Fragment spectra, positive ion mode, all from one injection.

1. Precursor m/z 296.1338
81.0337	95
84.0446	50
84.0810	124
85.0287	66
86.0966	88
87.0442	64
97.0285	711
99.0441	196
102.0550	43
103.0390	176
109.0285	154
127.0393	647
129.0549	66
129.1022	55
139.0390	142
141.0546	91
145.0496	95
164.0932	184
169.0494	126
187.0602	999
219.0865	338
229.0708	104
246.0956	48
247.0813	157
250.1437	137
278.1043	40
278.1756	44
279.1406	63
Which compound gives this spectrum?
C11H22NO8+; most likely C11H18O8 as [M+NH4]+. No structure assigned. Retention 2.3 min.
Peak assignments: 247.0813: C10H15O7+ (CH7NO lost); 229.0708: C10H13O6+ (CH9NO2 lost); 219.0865: C9H15O6+ (C2H7NO2 lost); 187.0602: C8H11O5+; 169.0494: C8H9O4+; 145.0496: C6H9O4+; 141.0546: C7H9O3+; 139.0390: C7H7O3+; 129.0549: C6H9O3+; 127.0393: C6H7O3+; 109.0285: C6H5O2+; 103.0390: C4H7O3+; 99.0441: C5H7O2+; 97.0285: C5H5O2+; 87.0442: C4H7O2+; 85.0287: C4H5O2+; 81.0337: C5H5O+

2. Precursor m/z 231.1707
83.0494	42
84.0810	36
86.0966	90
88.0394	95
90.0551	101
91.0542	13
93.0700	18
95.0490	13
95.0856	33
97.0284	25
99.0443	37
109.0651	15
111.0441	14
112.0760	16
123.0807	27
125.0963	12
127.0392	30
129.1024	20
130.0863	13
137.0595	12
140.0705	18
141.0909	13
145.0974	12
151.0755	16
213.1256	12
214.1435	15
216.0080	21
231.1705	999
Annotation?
Tentative composition C11H23N2O3+. Retention 2.2 min.
Peak assignments: 231.1705: C11H23N2O3+ (precursor); 214.1435: C11H20NO3+ (NH3 lost); 145.0974: C6H13N2O2+ (C5H10O lost); 141.0909: C8H13O2+ (C3H10N2O lost); 130.0863: C6H12NO2+; 129.1024: C6H13N2O+; 127.0392: C6H7O3+; 125.0963: C8H13O+; 123.0807: C8H11O+; 112.0760: C6H10NO+; 111.0441: C6H7O2+; 109.0651: C7H9O+; 99.0443: C5H7O2+; 97.0284: C5H5O2+; 95.0856: C7H11+; 95.0490: C6H7O+; 93.0700: C7H9+; 91.0542: C7H7+; 90.0551: C3H8NO2+; 88.0394: C3H6NO2+; 86.0966: C5H12N+; 84.0810: C5H10N+; 83.0494: C5H7O+

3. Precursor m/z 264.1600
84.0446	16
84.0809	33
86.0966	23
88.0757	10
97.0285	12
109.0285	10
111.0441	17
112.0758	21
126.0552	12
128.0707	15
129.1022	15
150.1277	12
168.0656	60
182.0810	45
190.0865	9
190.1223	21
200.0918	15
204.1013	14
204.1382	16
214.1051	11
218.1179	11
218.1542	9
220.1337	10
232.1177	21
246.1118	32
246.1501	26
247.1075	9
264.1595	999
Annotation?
Tentative composition C15H22NO3+. Retention 2.3 min.
Peak assignments: 264.1595: C15H22NO3+ (precursor); 220.1337: C13H18NO2+ (C2H4O lost); 218.1542: C14H20NO+ (CH2O2 lost); 218.1179: C13H16NO2+ (C2H6O lost); 204.1382: C13H18NO+ (C2H4O2 lost); 204.1013: C12H14NO2+ (C3H8O lost); 190.1223: C12H16NO+ (C3H6O2 lost); 190.0865: C11H12NO2+ (C4H10O lost); 182.0810: C9H12NO3+ (C6H10 lost); 168.0656: C8H10NO3+ (C7H12 lost); 150.1277: C10H16N+; 128.0707: C6H10NO2+; 126.0552: C6H8NO2+; 112.0758: C6H10NO+; 111.0441: C6H7O2+; 109.0285: C6H5O2+; 97.0285: C5H5O2+; 88.0757: C4H10NO+; 86.0966: C5H12N+; 84.0809: C5H10N+; 84.0446: C4H6NO+

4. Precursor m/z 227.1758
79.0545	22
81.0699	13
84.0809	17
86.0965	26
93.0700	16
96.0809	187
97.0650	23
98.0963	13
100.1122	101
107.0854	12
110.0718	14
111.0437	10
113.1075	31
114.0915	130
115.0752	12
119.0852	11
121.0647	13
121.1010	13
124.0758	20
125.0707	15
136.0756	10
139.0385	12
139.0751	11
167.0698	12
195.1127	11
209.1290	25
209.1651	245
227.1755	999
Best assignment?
Ion formula C12H23N2O2+; adduct and structure open. Retention 2.5 min.
Peak assignments: 227.1755: C12H23N2O2+ (precursor); 209.1651: C12H21N2O+ (H2O lost); 139.0751: C8H11O2+ (C4H12N2 lost); 125.0707: C6H9N2O+; 124.0758: C7H10NO+; 121.1010: C9H13+; 121.0647: C8H9O+; 119.0852: C9H11+; 115.0752: C6H11O2+; 114.0915: C6H12NO+; 113.1075: C6H13N2+; 111.0437: C6H7O2+; 107.0854: C8H11+; 100.1122: C6H14N+; 98.0963: C6H12N+; 97.0650: C6H9O+; 96.0809: C6H10N+; 93.0700: C7H9+; 86.0965: C5H12N+; 84.0809: C5H10N+; 81.0699: C6H9+; 79.0545: C6H7+

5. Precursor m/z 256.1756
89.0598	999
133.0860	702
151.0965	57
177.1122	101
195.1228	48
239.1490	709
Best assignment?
pentaethylene glycol, OCCOCCOCCOCCOCCO; C10H22O6, [M+NH4]+. No standard was run. Class: Organooxygen compounds. Retention 2.3 min.
Structure candidates for C10H22O6 [M+NH4]+, most likely first: 91% pentaethylene glycol, OCCOCCOCCOCCOCCO; 9% not listed
Peak assignments: 239.1490: C10H23O6+ (NH3 lost); 195.1228: C8H19O5+ (C2H7NO lost); 177.1122: C8H17O4+ (C2H9NO2 lost); 151.0965: C6H15O4+; 133.0860: C6H13O3+; 89.0598: C4H9O2+

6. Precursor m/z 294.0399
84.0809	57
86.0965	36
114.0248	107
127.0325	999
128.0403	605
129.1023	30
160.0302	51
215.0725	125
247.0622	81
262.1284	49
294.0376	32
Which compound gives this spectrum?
Unknown. Retention 2.3 min.

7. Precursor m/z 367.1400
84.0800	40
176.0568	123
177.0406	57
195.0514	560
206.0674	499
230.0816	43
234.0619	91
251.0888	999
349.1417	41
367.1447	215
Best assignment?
No confident match or formula. Retention 2.2 min.

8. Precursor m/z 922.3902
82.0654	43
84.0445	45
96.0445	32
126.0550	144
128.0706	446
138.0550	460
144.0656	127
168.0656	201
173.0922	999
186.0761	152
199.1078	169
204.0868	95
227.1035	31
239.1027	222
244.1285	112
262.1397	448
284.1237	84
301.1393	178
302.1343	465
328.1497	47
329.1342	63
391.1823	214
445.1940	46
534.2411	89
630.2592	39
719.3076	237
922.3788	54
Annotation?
C37H59N7O20, [M+H]+: (NAG)(anNAM)-AemA or an isomer (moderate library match). N(C(=O)C(C)OC1C(NC(C)=O)C2OCC(O2)C1OC1OC(CO)C(O)C(O)C1NC(C)=O)C(C)C(=O)NC(CCC(=O)NC(CCCC(N)C(=O)O)C(=O)NC(C)C(=O)O)C(=O)O. Class: Organic acids and derivatives / Carboxylic acids and derivatives. Retention 2.4 min.
Peak assignments: 922.3788: C37H60N7O20+ (precursor); 329.1342: C14H21N2O7+; 328.1497: C14H22N3O6+; 302.1343: C12H20N3O6+; 301.1393: C13H21N2O6+; 284.1237: C12H18N3O5+; 262.1397: C10H20N3O5+; 244.1285: C10H18N3O4+; 239.1027: C11H15N2O4+; 204.0868: C8H14NO5+; 199.1078: C9H15N2O3+; 186.0761: C8H12NO4+; 173.0922: C7H13N2O3+; 168.0656: C8H10NO3+; 144.0656: C6H10NO3+; 138.0550: C7H8NO2+; 128.0706: C6H10NO2+; 126.0550: C6H8NO2+

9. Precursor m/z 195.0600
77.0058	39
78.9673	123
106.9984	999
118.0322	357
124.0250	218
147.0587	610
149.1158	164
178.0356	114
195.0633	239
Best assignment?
Unassigned. Retention 2.2 min.

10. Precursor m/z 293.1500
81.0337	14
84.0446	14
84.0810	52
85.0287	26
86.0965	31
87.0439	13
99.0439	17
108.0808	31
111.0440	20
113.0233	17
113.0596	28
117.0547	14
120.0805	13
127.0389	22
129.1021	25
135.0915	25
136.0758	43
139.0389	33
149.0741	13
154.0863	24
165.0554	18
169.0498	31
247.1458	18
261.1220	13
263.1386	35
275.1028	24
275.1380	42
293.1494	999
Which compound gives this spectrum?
Ion formula C15H21N2O4+; adduct and structure open. Retention 2.4 min.
Peak assignments: 293.1494: C15H21N2O4+ (precursor); 263.1386: C14H19N2O3+ (CH2O lost); 169.0498: C8H9O4+; 165.0554: C9H9O3+; 154.0863: C8H12NO2+; 139.0389: C7H7O3+; 136.0758: C8H10NO+; 135.0915: C8H11N2+; 129.1021: C6H13N2O+; 127.0389: C6H7O3+; 120.0805: C8H10N+; 117.0547: C5H9O3+; 113.0596: C6H9O2+; 113.0233: C5H5O3+; 111.0440: C6H7O2+; 108.0808: C7H10N+; 99.0439: C5H7O2+; 87.0439: C4H7O2+; 86.0965: C5H12N+; 85.0287: C4H5O2+; 84.0810: C5H10N+; 84.0446: C4H6NO+; 81.0337: C5H5O+

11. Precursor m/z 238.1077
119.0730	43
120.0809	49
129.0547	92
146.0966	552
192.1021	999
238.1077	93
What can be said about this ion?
Ion formula C12H16NO4+; adduct and structure open. Class: Carboxylic acids and derivatives. Retention 2.1 min.
Peak assignments: 238.1077: C12H16NO4+ (precursor); 192.1021: C11H14NO2+ (CH2O2 lost); 146.0966: C10H12N+ (C2H4O4 lost); 129.0547: C6H9O3+; 120.0809: C8H10N+

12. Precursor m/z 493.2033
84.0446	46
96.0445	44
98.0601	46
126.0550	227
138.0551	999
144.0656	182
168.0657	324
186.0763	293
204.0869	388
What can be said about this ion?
Ion formula C20H33N2O12+; adduct and structure open. Class: Organooxygen compounds. Retention 2.5 min.
Peak assignments: 204.0869: C8H14NO5+; 186.0763: C8H12NO4+; 168.0657: C8H10NO3+; 144.0656: C6H10NO3+; 138.0551: C7H8NO2+; 126.0550: C6H8NO2+; 98.0601: C5H8NO+; 96.0445: C5H6NO+; 84.0446: C4H6NO+

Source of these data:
Source given for the study: environmental samples
Instrument: Q Exactive
Preparation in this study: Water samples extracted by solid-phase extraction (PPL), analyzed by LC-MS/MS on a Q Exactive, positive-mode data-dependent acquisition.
Material: reef seawater dissolved organic matter (PPL extract)
Extract: solid-phase extraction (PPL)
Setting: coral reef, Moorea
Dataset: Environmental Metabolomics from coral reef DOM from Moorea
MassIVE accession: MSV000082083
